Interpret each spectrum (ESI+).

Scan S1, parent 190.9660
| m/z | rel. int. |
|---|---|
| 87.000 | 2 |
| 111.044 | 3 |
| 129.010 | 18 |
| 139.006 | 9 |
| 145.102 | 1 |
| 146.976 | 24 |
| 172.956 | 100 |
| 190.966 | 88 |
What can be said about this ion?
Ion C7H5Cl2O2+, likely [M+H]+ of C7H4Cl2O2; structure open. Class: Benzene and substituted derivatives. RT 13 s.
Ranked candidates for C7H4Cl2O2 [M+H]+: 0.30 2,4-Dichlorobenzoic acid, O=C(O)c1ccc(Cl)cc1Cl; 0.10 2,6-dichlorobenzoic acid, O=C(O)c1c(Cl)cccc1Cl; 0.09 2,5-dichlorobenzoic acid, O=C(O)c1cc(Cl)ccc1Cl; 0.05 3,4-dichlorobenzoic acid, O=C(O)c1ccc(Cl)c(Cl)c1; 0.05 2,3-dichlorobenzoic acid, O=C(O)c1cccc(Cl)c1Cl; 0.41 none of these
Peak formulas, by exact mass: 190.966 precursor; 172.956 C7H3Cl2O+ loss of H2O; 146.976 C6H5Cl2+ loss of CO2

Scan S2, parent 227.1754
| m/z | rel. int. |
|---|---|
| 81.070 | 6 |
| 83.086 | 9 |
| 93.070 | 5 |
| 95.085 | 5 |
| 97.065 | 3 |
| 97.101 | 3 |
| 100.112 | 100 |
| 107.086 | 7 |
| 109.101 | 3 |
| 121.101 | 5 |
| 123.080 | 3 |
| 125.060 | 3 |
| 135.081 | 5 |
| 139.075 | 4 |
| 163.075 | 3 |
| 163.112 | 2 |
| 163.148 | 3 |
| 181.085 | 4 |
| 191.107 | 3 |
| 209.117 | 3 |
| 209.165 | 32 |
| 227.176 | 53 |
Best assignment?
Composition C12H23N2O2+; not identified further. RT 19 s.
Peak formulas, by exact mass: 227.176 precursor; 209.165 C12H21N2O+ loss of H2O; 135.081 C9H11O+ loss of C3H12N2O; 121.101 C9H13+; 107.086 C8H11+; 100.112 C6H14N+; 95.085 C7H11+; 93.070 C7H9+; 83.086 C6H11+; 81.070 C6H9+

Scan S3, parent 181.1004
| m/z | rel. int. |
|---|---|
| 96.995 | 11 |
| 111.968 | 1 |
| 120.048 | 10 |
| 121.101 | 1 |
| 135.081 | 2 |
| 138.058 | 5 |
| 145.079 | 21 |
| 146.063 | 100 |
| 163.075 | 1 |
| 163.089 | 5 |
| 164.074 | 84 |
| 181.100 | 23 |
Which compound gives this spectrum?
Ion C6H17N2O2S+, likely [M+H]+ of C6H16N2O2S; structure open. RT 33 s.
Peak formulas, by exact mass: 181.100 precursor; 164.074 C6H14NO2S+ loss of NH3; 163.089 C6H15N2OS+ loss of H2O; 146.063 C6H12NOS+ loss of H2O + NH3; 145.079 C6H13N2S+ loss of 2 H2O; 138.058 C4H12NO2S+ loss of C2H5N; 120.048 C4H10NOS+ loss of C2H7NO

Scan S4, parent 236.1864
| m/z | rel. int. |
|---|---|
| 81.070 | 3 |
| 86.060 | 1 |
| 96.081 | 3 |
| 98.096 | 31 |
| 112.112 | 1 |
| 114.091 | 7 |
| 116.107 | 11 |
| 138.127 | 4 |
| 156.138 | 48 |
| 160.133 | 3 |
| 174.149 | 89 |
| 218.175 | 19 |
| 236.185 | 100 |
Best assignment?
Ion C11H26NO4+, likely [M+H]+ of C11H25NO4; structure open. RT 38 s.
Ranked candidates for C11H25NO4 [M+H]+: 0.38 CC(O)CN(CC(C)O)CC(C)OCCO; 0.62 none of these
Peak formulas, by exact mass: 236.185 precursor; 218.175 C11H24NO3+ loss of H2O; 174.149 C9H20NO2+ loss of C2H6O2; 156.138 C9H18NO+ loss of C2H8O3; 138.127 C9H16N+ loss of C2H10O4; 116.107 C6H14NO+; 114.091 C6H12NO+; 98.096 C6H12N+

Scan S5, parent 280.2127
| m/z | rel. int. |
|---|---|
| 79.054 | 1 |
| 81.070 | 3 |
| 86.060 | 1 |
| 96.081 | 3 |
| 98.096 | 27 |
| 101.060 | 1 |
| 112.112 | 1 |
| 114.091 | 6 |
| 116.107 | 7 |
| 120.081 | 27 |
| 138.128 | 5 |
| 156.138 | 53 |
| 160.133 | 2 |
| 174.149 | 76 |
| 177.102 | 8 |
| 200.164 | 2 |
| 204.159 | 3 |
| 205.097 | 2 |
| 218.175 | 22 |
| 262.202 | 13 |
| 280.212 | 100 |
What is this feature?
Ion C13H30NO5+, likely [M+H]+ of C13H29NO5; structure open. RT 39 s.
Peak formulas, by exact mass: 280.212 precursor; 262.202 C13H28NO4+ loss of H2O; 218.175 C11H24NO3+ loss of C2H6O2; 174.149 C9H20NO2+; 138.128 C9H16N+; 120.081 C8H10N+; 116.107 C6H14NO+; 114.091 C6H12NO+; 98.096 C6H12N+; 81.070 C6H9+

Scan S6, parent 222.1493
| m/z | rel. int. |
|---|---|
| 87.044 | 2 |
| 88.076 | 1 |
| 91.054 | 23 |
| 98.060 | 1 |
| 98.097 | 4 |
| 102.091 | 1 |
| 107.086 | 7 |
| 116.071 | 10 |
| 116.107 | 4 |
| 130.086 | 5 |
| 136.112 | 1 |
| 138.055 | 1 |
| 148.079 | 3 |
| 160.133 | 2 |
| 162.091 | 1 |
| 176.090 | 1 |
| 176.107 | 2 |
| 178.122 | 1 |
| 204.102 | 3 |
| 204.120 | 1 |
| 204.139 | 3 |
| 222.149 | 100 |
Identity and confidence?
Composition C13H20NO2+; not identified further. RT 41 s.
Peak formulas, by exact mass: 222.149 precursor; 204.139 C13H18NO+ loss of H2O; 178.122 C11H16NO+ loss of C2H4O; 176.107 C11H14NO+ loss of C2H6O; 138.055 C7H8NO2+ loss of C6H12; 136.112 C9H14N+ loss of C4H6O2; 130.086 C6H12NO2+ loss of C7H8; 116.107 C6H14NO+; 116.071 C5H10NO2+; 107.086 C8H11+; 98.097 C6H12N+; 98.060 C5H8NO+; 91.054 C7H7+; 87.044 C4H7O2+

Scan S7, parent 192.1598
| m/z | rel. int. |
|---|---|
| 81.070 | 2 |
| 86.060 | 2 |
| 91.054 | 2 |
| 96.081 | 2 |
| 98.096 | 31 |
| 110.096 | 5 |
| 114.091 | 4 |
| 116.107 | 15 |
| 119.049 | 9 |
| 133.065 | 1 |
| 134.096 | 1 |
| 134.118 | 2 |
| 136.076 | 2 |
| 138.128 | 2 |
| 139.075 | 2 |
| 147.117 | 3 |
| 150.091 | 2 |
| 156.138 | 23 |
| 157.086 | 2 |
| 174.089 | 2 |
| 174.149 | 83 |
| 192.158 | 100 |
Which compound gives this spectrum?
Neutral formula C9H21NO3 ([M+H]+); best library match Triisopropanolamine, SMILES CC(O)CN(CC(C)O)CC(C)O. Regioisomers cannot be ruled out by MS2. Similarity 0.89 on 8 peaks. RT 42 s.
Peak formulas, by exact mass: 192.158 precursor; 174.149 C9H20NO2+ loss of H2O; 156.138 C9H18NO+ loss of 2 H2O; 138.128 C9H16N+ loss of 3 H2O; 116.107 C6H14NO+ loss of C3H8O2; 114.091 C6H12NO+ loss of C3H10O2; 98.096 C6H12N+ loss of C3H10O3; 96.081 C6H10N+ loss of C3H12O3; 81.070 C6H9+

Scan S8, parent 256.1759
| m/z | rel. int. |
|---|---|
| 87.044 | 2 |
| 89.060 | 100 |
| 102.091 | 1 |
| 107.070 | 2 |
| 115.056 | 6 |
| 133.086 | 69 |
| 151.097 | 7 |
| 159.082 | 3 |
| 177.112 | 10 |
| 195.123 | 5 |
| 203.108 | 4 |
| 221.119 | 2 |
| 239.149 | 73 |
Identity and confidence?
Best structure, with high confidence: pentaethylene glycol, OCCOCCOCCOCCOCCO (C10H22O6, [M+NH4]+). RT 42 s.
Ranked candidates for C10H22O6 [M+NH4]+: 0.91 pentaethylene glycol, OCCOCCOCCOCCOCCO; 0.09 none of these
Peak formulas, by exact mass: 239.149 C10H23O6+ loss of NH3; 195.123 C8H19O5+ (*OCCOCCOCCOCCO); 177.112 C8H17O4+ (*CCOCCOCCOCCO); 151.097 C6H15O4+ (*OCCOCCOCCO); 133.086 C6H13O3+ (*CCOCCOCCO); 89.060 C4H9O2+ (*CCOCCO)

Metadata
Source given for the study: environmental samples
Acquired on: Q Exactive
Preparation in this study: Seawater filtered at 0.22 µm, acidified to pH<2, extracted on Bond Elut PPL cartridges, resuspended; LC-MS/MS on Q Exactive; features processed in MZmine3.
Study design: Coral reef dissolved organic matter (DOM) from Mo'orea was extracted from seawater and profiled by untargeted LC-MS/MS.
Setting: coral reef, Mo'orea
Material: seawater DOM (PPL extract)
Method: Q Exactive LC-MS/MS, PPL extract
Title: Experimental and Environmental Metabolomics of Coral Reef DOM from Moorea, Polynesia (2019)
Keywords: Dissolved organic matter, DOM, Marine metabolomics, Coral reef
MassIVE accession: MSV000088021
